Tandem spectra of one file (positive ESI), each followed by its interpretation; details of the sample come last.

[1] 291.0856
strong (>30%): 139.038 [C7H7O3+ (loss of C8H8O3)] 165.054 [C9H9O3+ (loss of C6H6O3)] 291.085 [C15H15O6+ (precursor)]
medium (5-30%): 123.045 161.063 207.064 [C11H11O4+ (loss of C4H4O2)]
weak (<5%): 124.047 147.044 [C9H7O2+ (loss of C6H8O4)] 153.057 163.037 [C9H7O3+ (loss of C6H8O3)] 179.072 273.072
Interpretation: Putatively epicatechin (C15H14O6, [M+H]+): Oc1cc(O)c2c(c1)OC(c1ccc(O)c(O)c1)C(O)C2 Ambiguous: 3`,4,4`,5,7-Pentahydroxyflavan (Oc1cc(O)c2c(c1)OC(c1ccc(O)c(O)c1)CC2O) fits too. tR 2.0 min.

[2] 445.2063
strong (>30%): 265.143 [C15H21O4+ (loss of C6H12O6)]
medium (5-30%): 247.131 [C15H19O3+ (loss of C6H14O7)] 248.138 266.148
weak (<5%): 193.087 [C11H13O3+]
Interpretation: [M+H]+ of C21H32O10; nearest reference OC1(C=CC(C)=CC(=O)O)C2(C)COC1(C)CC(OC1OC(CO)C(O)C(O)C1O)C2, or a close isomer. Compound class: Lipids and lipid-like molecules / Prenol lipids. tR 2.5 min.

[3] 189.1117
strong (>30%): 189.111 [C9H17O4+ (precursor)]
medium (5-30%): 97.102 [C7H13+ (loss of C2H4O4)] 125.094 171.101 [C9H15O3+ (loss of H2O)]
weak (<5%): 83.084 [C6H11+ (loss of C3H6O4)] 101.056 107.086 [C8H11+ (loss of CH6O4)] 135.076 172.104
Interpretation: Level 2: Azelaic acid | C9H16O4 | [M+H]+ | C(=O)(O)CCCCCCCC(=O)O Shorthand FA 9:1;O2. Compound class: Lipids and lipid-like molecules > Fatty Acyls. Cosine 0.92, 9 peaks. tR 3.1 min.

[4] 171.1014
strong (>30%): 97.101 [C7H13+ (loss of C2H2O3)] 125.096 [C8H13O+ (loss of CH2O2)]
medium (5-30%): 83.046 83.085 [C6H11+ (loss of C3H4O3)] 93.067 98.104 107.085 [C8H11+ (loss of CH2O2 + H2O)] 109.104 135.083 143.109 153.090 [C9H13O2+ (loss of H2O)] 171.104
weak (<5%): 81.070 [C6H9+ (loss of C3H6O3)] 101.061 126.101 136.084
Interpretation: Composition C9H15O3+; not identified further. Confidence 0.98. Co-elutes with scan 3, which gives this ion as a fragment: possibly formed in the source. tR 3.1 min.

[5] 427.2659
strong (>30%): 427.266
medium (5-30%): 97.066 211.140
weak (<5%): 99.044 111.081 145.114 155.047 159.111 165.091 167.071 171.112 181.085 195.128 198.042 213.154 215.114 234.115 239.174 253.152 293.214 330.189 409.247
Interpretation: Unassigned. tR 4.0 min.

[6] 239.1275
strong (>30%): 163.074 [C10H11O2+ (loss of C3H8O2)]
medium (5-30%): 105.033 [C7H5O+ (loss of C6H14O3)] 117.091 [C6H13O2+ (loss of C7H6O2)] 164.081
weak (<5%): 239.126 [C13H19O4+ (precursor)]
Interpretation: Likely formula C13H18O4 ([M+H]+, ion C13H19O4+). Likely class: Benzene and substituted derivatives. Confidence 1.00. tR 4.1 min.
Candidates for C13H18O4 [M+H]+, with the chance of each: 1-(2-hydroxypropoxy)propan-2-yl benzoate, CC(O)COCC(C)OC(=O)c1ccccc1, p=0.30; 3-(3-hydroxypropoxy)propyl benzoate, O=C(OCCCOCCCO)c1ccccc1, p=0.12; 2-(2-hydroxypropoxy)propyl benzoate, CC(O)COC(C)COC(=O)c1ccccc1, p=0.06; 1-(1-hydroxypropan-2-yloxy)propan-2-yl benzoate, CC(CO)OCC(C)OC(=O)c1ccccc1, p=0.06; 2-(1-hydroxypropan-2-yloxy)propyl benzoate, CC(CO)OC(C)COC(=O)c1ccccc1, p=0.03; not listed, p=0.43

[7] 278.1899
strong (>30%): 278.190 [C20H24N+ (precursor)]
medium (5-30%): 233.133 [C18H17+ (loss of C2H7N)]
weak (<5%): 91.054 [C7H7+ (loss of C13H17N)] 105.070 [C8H9+ (loss of C12H15N)] 117.070 [C9H9+ (loss of C11H15N)] 155.084 178.079 179.085 [C14H11+ (loss of C6H13N)] 191.087 [C15H11+ (loss of C5H13N)] 192.090 193.100 [C15H13+ (loss of C5H11N)] 203.085 204.095 205.102 [C16H13+ (loss of C4H11N)] 218.109 234.136
Interpretation: Composition C20H24N+; not identified further. Likely class: Dibenzocycloheptenes. Confidence 1.00. tR 4.2 min.

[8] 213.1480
strong (>30%): 195.137 [C12H19O2+ (loss of H2O)] 213.147 [C12H21O3+ (precursor)]
medium (5-30%): 81.071 [C6H9+ (loss of C6H12O3)] 85.063 [C5H9O+ (loss of C7H12O2)] 93.069 [C7H9+ (loss of C5H12O3)] 95.084 [C7H11+ (loss of C5H10O3)] 121.099 123.118 [C9H15+ (loss of C3H6O3)] 133.101 [C10H13+ (loss of C2H8O3)] 135.117 [C10H15+ (loss of C2H6O3)] 149.099 149.131 150.062 159.117 [C12H15+ (loss of 3 H2O)] 167.104 167.140 177.126 [C12H17O+ (loss of 2 H2O)] 178.136 196.138
weak (<5%): 83.085 [C6H11+ (loss of C6H10O3)] 119.085 [C9H11+ (loss of C3H10O3)] 151.112 [C10H15O+ (loss of C2H6O2)]
Interpretation: Composition C12H21O3+; not identified further. Confidence 1.00. tR 4.2 min.

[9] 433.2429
strong (>30%): 227.127 [C12H19O4+] 245.137 [C12H21O5+ (loss of C9H16O4)] 415.231 [C21H35O8+ (loss of H2O)]
medium (5-30%): 97.099 171.099 189.110 228.136 229.135 397.220 [C21H33O7+ (loss of 2 H2O)] 416.235 431.241
weak (<5%): 246.143
Interpretation: Ion formula probably C21H37O9+. tR 4.3 min.

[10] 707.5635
strong (>30%): 365.276 366.280 707.563 [C38H76N4NaO6+ (precursor)]
medium (5-30%): 240.232 [C15H30NO+] 262.211 [C12H28N3O3+] 263.218 [C13H28N4Na+] 307.273
weak (<5%): 241.235 308.276 343.292
Interpretation: Composition C38H76N4NaO6+; not identified further. Likely class: Carboxylic acids and derivatives. Confidence 0.98. tR 4.6 min.

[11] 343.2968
strong (>30%): 240.231 [C15H30NO+ (loss of C4H9NO2)]
medium (5-30%): 137.095 [C9H13O+] 163.074 241.240
weak (<5%): 134.104 153.083 226.214 [C14H28NO+ (loss of C5H11NO2)] 307.187
Interpretation: Composition C19H39N2O3+; not identified further. Confidence 1.00. tR 4.9 min.

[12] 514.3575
strong (>30%): 171.137 [C10H19O2+] 514.357 [C24H52NO10+ (precursor)]
medium (5-30%): 133.086 [C6H13O3+] 172.140 497.327 [C24H49O10+ (loss of NH3)] 498.336
Interpretation: Likely formula C24H48O10 ([M+NH4]+, ion C24H52NO10+). Confidence 0.97. tR 5.0 min.
Candidates for C24H48O10 [M+NH4]+, with the chance of each: CCCCCCCC(=O)OCCOCCOCCOCCOCCOCCOCCOCCO, p=0.42; CCCCC(CC)C(=O)OCCOCCOCCOCCOCCOCCOCCOCCO, p=0.23; not listed, p=0.35

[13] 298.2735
strong (>30%): 280.262 [C18H34NO+ (loss of H2O)] 281.264
medium (5-30%): 83.085 [C6H11+] 89.058 97.100 [C7H13+] 109.102 [C8H13+ (loss of C10H23NO2)] 121.096 131.084 [C10H11+ (loss of C8H25NO2)] 137.124 142.939 183.097 189.112 198.097 238.242 245.071 250.255 258.249 268.259 278.930 279.227 293.061 296.195
Interpretation: Composition C18H36NO2+; not identified further. Confidence 0.98. tR 5.0 min.

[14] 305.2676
strong (>30%): 89.059 133.086 151.097 [C6H15O4+ (loss of C11H22)] 273.188 305.268 [C17H37O4+ (precursor)]
medium (5-30%): 85.100 97.099 107.071 152.098 193.088 202.169 227.219 243.235 245.193 274.194
weak (<5%): 93.070 [C7H9+] 122.107 145.100 155.186 199.165 200.204 289.184
Interpretation: Likely formula C17H36O4 ([M+H]+, ion C17H37O4+). Likely class: Organooxygen compounds. Confidence 0.90. tR 5.6 min.
Candidates for C17H36O4 [M+H]+, with the chance of each: 2-[2-(2-undecoxyethoxy)ethoxy]ethanol, CCCCCCCCCCCOCCOCCOCCO, p=0.30; 2-[2-[2-(3-methyldecoxy)ethoxy]ethoxy]ethanol, CCCCCCCC(C)CCOCCOCCOCCO, p=0.05; 2-[2-[2-(2-methyldecoxy)ethoxy]ethoxy]ethanol, CCCCCCCCC(C)COCCOCCOCCO, p=0.04; 2-[2-(2-undecan-5-yloxyethoxy)ethoxy]ethanol, CCCCCCC(CCCC)OCCOCCOCCO, p=0.03; not listed, p=0.58

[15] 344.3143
strong (>30%): 255.230 [C16H31O2+ (loss of C4H11NO)] 344.314 [C20H42NO3+ (precursor)]
medium (5-30%): 163.075 256.238
weak (<5%): 240.231 [C15H30NO+ (loss of C5H12O2)] 325.233
Interpretation: Composition C20H42NO3+; not identified further. Confidence 0.98. tR 5.8 min.

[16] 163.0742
strong (>30%): 105.034 [C7H5O+ (loss of C3H6O)] 163.076 [C10H11O2+ (precursor)]
weak (<5%): 106.040
Interpretation: Composition C10H11O2+; not identified further. Confidence 1.00. tR 6.1 min.
Candidates, with the chance of each: Allyl benzoate, C=CCOC(=O)c1ccccc1 as [M+H]+, p=0.38; Benzoylacetone, CC(=O)CC(=O)c1ccccc1 as [M+H]+, p=0.11; 3-hydroxypropyl benzoate, O=C(OCCCO)c1ccccc1 as [M+H-H2O]+, p=0.06; not listed, p=0.45

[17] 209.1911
strong (>30%): 191.179 [C14H23+ (loss of H2O)] 209.191 [C14H25O+ (precursor)]
medium (5-30%): 93.071 [C7H9+ (loss of C7H16O)] 95.087 109.101 [C8H13+ (loss of C6H12O)] 121.101 [C9H13+ (loss of C5H12O)]
weak (<5%): 92.057 97.101 [C7H13+ (loss of C7H12O)] 98.102 105.070 [C8H9+ (loss of C6H16O)] 107.084 [C8H11+ (loss of C6H14O)] 111.083 111.117 [C8H15+ (loss of C6H10O)] 113.093 123.118 [C9H15+ (loss of C5H10O)] 125.098 133.105 135.080 135.121 149.123 177.052 203.059
Interpretation: Composition C14H25O+; not identified further. Confidence 1.00. tR 6.6 min.

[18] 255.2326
strong (>30%): 219.210 [C16H27+ (loss of 2 H2O)] 237.222 [C16H29O+ (loss of H2O)] 255.232 [C16H31O2+ (precursor)]
medium (5-30%): 85.102 [C6H13+ (loss of C10H18O2)] 95.087 [C7H11+ (loss of C9H20O2)] 109.100 [C8H13+ (loss of C8H18O2)] 115.075 [C6H11O2+ (loss of C10H20)] 123.117 [C9H15+ (loss of C7H16O2)] 125.096 [C8H13O+ (loss of C8H18O)] 135.118 137.131 [C10H17+ (loss of C6H14O2)] 139.113 149.133 153.131 163.155 167.145 171.144 181.154 185.150 199.179 220.214 238.224
Interpretation: Composition C16H31O2+; not identified further. Confidence 1.00. tR 7.2 min.

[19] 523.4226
strong (>30%): 133.085 177.110 327.200 [C14H31O8+ (loss of C14H28)] 523.418 [C28H59O8+ (precursor)]
medium (5-30%): 89.059 197.225 [C14H29+] 221.138 239.148 [C10H23O6+] 263.230 283.175 [C12H27O7+] 285.276 [C18H37O2+] 328.201 329.303 [C20H41O3+ (loss of C8H18O5)]
weak (<5%): 97.101 [C7H13+] 117.089 241.250 [C16H33O+] 286.287 383.308 435.370 [C24H51O6+ (loss of C4H8O2)] 463.264 479.391 [C26H55O7+ (loss of C2H4O)] 521.353
Interpretation: Likely formula C28H58O8 ([M+H]+, ion C28H59O8+). Likely class: Organooxygen compounds. Confidence 0.94. tR 7.3 min.
Candidates for C28H58O8 [M+H]+, with the chance of each: CCCCCCCCCCCCCCOCCOCCOCCOCCOCCOCCOCCO, p=0.45; not listed, p=0.55

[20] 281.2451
strong (>30%): 263.235 [C18H31O+ (loss of H2O)]
medium (5-30%): 95.088 97.101 [C7H13+ (loss of C11H20O2)] 107.082 111.116 [C8H15+ (loss of C10H18O2)] 112.081 125.133 [C9H17+ (loss of C9H16O2)] 137.099 137.133 [C10H17+ (loss of C8H16O2)] 139.145 147.116 [C11H15+ (loss of C7H18O2)] 161.129 165.169 167.141 [C11H19O+ (loss of C7H14O)] 171.137 [C10H19O2+ (loss of C8H14)] 175.145 180.141 193.155 199.164 221.221 245.225 [C18H29+ (loss of 2 H2O)] 264.241
Interpretation: Composition C18H33O2+; not identified further. Likely class: Fatty Acyls. Confidence 1.00. tR 7.5 min.

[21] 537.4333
strong (>30%): 133.087 177.113 327.203 [C14H31O8+] 537.436 [C29H61O8+ (precursor)]
medium (5-30%): 89.061 97.101 [C7H13+] 134.090 211.243 [C15H31+] 221.139 255.270 283.180 299.293 [C19H39O2+] 328.212 343.319 [C21H43O3+ (loss of C8H18O5)] 344.328 493.416 535.358
weak (<5%): 90.064 111.117 [C8H15+] 141.167 155.180 [C11H23+] 239.147 [C10H23O6+]
Interpretation: Likely formula C29H60O8 ([M+H]+, ion C29H61O8+). Likely class: Organooxygen compounds. Confidence 0.95. tR 7.7 min.
Candidates for C29H60O8 [M+H]+, with the chance of each: CCCCCCCCCCCCCCCOCCOCCOCCOCCOCCOCCOCCO, p=0.29; not listed, p=0.71

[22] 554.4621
strong (>30%): 537.435 [C29H61O8+ (loss of NH3)] 554.461 [C29H64NO8+ (precursor)]
medium (5-30%): 89.058 133.088 177.113 213.216 270.243 [C16H32NO2+] 283.174 [C12H27O7+] 299.297 327.205 493.408 [C27H57O7+ (loss of C2H7NO)] 494.411 538.431 [C28H60NO8+ (loss of CH4)]
weak (<5%): 95.084 [C7H11+] 166.090 211.140 225.115 239.147 [C10H23O6+] 293.281 [C20H37O+] 301.280 371.138 539.449
Interpretation: Composition C29H64NO8+; not identified further. This ion alone may not settle the call. Confidence 0.90. tR 7.7 min.

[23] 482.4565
strong (>30%): 226.218 [C14H28NO+] 244.225 [C14H30NO2+] 254.247 [C16H32NO+] 272.260 [C16H34NO2+] 482.461 [C30H60NO3+ (precursor)]
medium (5-30%): 87.037 109.104 124.085 126.129 155.141 227.222 245.226 255.252 282.283 283.285 300.286
weak (<5%): 137.132 [C10H17+] 193.070 246.218
Interpretation: Likely formula C30H59NO3 ([M+H]+, ion C30H60NO3+). Likely class: Fatty Acyls. Confidence 0.96. tR 9.7 min.
Candidates for C30H59NO3 [M+H]+, with the chance of each: CCCCCCCCCCCCCCCC(=O)OCCNC(=O)CCCCCCCCCCC (in silico), p=0.16; not listed, p=0.84

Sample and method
Sample origin: Homo sapiens
MS platform: maXis
Preparation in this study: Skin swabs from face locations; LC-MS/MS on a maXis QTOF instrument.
Material: facial skin swab
Treatment: Colgate facial cleanser
Time: day 1, 8 hours after first use
Data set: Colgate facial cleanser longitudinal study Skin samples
Tags: Facial cleanser, skin, temporal
Accession: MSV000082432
